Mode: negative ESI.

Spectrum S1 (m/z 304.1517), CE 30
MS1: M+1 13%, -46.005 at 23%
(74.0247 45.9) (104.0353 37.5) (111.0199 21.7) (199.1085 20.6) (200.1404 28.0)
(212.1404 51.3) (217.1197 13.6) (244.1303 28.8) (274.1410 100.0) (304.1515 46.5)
Assigned ions: 274.1410 C11H20N3O5-, 212.1404 C10H18N3O2-, 74.0247 C2H4NO2-. The ion is C12H22N3O6-. Confidence 1.00. tR 72 s.

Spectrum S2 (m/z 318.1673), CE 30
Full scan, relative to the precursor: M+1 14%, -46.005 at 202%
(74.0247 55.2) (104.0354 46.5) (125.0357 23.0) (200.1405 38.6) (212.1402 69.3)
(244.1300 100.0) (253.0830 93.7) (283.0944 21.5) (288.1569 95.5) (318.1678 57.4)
Peaks explained: 288.1569 C12H22N3O5-, 244.1300 C10H18N3O4-, 212.1402 C10H18N3O2-, 74.0247 C2H4NO2-. The ion is C13H24N3O6-. Confidence 0.99. tR 78 s.

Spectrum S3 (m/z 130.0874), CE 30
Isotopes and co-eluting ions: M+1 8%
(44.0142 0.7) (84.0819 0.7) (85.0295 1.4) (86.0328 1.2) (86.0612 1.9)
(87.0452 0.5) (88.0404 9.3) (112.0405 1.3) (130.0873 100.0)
Peaks explained: 88.0404 C3H6NO2-, 86.0612 C4H8NO-. The ion is C6H12NO2-. Confidence 1.00. tR 71 s.

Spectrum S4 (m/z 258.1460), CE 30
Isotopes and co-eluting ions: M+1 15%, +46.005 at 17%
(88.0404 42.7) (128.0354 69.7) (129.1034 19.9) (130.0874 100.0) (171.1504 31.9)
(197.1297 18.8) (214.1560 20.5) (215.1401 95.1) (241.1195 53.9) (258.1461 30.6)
Peaks explained: 215.1401 C10H19N2O3-, 130.0874 C6H12NO2-, 128.0354 C5H6NO3-. C11H20N3O4-; most likely C11H21N3O4 as [M-H]-. No structure assigned. Confidence 0.99. tR 70 s.

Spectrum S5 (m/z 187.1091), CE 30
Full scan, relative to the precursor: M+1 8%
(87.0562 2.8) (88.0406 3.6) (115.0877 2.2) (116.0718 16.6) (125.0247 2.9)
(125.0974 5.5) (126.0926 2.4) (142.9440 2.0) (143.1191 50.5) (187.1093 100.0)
Assigned ions: 143.1191 C7H15N2O-, 116.0718 C5H10NO2-, 88.0406 C3H6NO2-, 87.0562 C3H7N2O-. The ion is C8H15N2O3-. Class: Carboxylic acids and derivatives. Confidence 1.00. tR 66 s.

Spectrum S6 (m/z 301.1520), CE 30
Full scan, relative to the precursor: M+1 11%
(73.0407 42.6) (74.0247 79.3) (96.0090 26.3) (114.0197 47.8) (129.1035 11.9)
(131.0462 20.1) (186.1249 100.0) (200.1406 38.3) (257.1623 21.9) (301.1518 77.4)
Fragment formulas: 186.1249 C8H16N3O2-, 114.0197 C4H4NO3-, 74.0247 C2H4NO2-, 73.0407 C2H5N2O-. C12H21N4O5-; most likely C12H22N4O5 as [M-H]-. No structure assigned. Confidence 1.00. tR 70 s.

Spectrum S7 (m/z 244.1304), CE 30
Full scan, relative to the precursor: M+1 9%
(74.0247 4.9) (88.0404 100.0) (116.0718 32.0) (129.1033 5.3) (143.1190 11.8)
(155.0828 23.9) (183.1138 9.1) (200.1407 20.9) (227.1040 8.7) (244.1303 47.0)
Fragments: 200.1407 C9H18N3O2-, 155.0828 C7H11N2O2-, 116.0718 C5H10NO2-, 88.0404 C3H6NO2-. The ion is C10H18N3O4-. Confidence 1.00. tR 69 s.

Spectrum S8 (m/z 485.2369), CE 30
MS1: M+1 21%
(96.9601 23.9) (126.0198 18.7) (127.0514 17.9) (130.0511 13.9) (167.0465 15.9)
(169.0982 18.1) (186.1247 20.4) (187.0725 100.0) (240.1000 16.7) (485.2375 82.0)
Main product ions: 187.0725 C7H11N2O4-, 186.1247 C8H16N3O2-, 126.0198 C5H4NO3-. C20H33N6O8-; most likely C20H34N6O8 as [M-H]-. No structure assigned. Confidence 0.99. tR 72 s.

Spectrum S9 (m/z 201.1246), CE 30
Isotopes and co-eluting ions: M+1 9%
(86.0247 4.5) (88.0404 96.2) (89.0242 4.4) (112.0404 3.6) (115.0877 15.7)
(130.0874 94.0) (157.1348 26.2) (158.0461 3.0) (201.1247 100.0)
Fragment formulas: 157.1348 C8H17N2O-, 130.0874 C6H12NO2-, 115.0877 C5H11N2O-, 89.0242 C3H5O3-, 88.0404 C3H6NO2-, 86.0247 C3H4NO2-. C9H17N2O3-; most likely C9H18N2O3 as [M-H]-. No structure assigned. Confidence 0.99. tR 73 s.

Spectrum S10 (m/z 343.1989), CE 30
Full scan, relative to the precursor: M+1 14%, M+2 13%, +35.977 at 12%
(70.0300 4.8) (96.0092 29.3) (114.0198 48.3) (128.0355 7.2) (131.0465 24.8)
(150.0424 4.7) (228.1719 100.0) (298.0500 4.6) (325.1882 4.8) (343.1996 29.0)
Peaks explained: 228.1719 C11H22N3O2-, 114.0198 C4H4NO3-, 96.0092 C4H2NO2-. The ion is C15H27N4O5-. Confidence 0.99. tR 94 s.

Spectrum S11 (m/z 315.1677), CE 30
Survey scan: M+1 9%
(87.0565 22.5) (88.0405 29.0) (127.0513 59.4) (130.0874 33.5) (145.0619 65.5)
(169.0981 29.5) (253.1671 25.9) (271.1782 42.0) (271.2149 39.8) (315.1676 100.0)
Peaks explained: 271.1782 C12H23N4O3-, 145.0619 C5H9N2O3-, 127.0513 C5H7N2O2-. C13H23N4O5-; most likely C13H24N4O5 as [M-H]-. No structure assigned. Confidence 0.99. tR 82 s.

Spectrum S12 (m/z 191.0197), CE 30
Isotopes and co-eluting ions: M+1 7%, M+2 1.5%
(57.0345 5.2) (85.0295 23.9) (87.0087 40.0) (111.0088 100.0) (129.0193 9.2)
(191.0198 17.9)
Main product ions: 129.0193 C5H5O4-, 111.0088 C5H3O3-, 87.0087 C3H3O3-, 85.0295 C4H5O2-, 57.0345 C3H5O-. [M-H]-, C6H8O7, O=C(O)C(O)(CC(=O)O)CC(=O)O, Citric acid [level 2] Stereochemistry is not determined. tR 47 s.

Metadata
Species: Lacticaseibacillus casei
Mass spectrometer: Thermo Orbitrap Exploris 120
Study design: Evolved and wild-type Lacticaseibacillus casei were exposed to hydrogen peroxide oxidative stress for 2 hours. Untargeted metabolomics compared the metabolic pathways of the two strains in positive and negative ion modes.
Material: bacterial cells
Dose: 1.5 mM
Method: negative ion mode, reversed phase
Time: 2 hours
Genotype: evolved strain
Medium: MRS
Treatment: hydrogen peroxide oxidative stress
Study: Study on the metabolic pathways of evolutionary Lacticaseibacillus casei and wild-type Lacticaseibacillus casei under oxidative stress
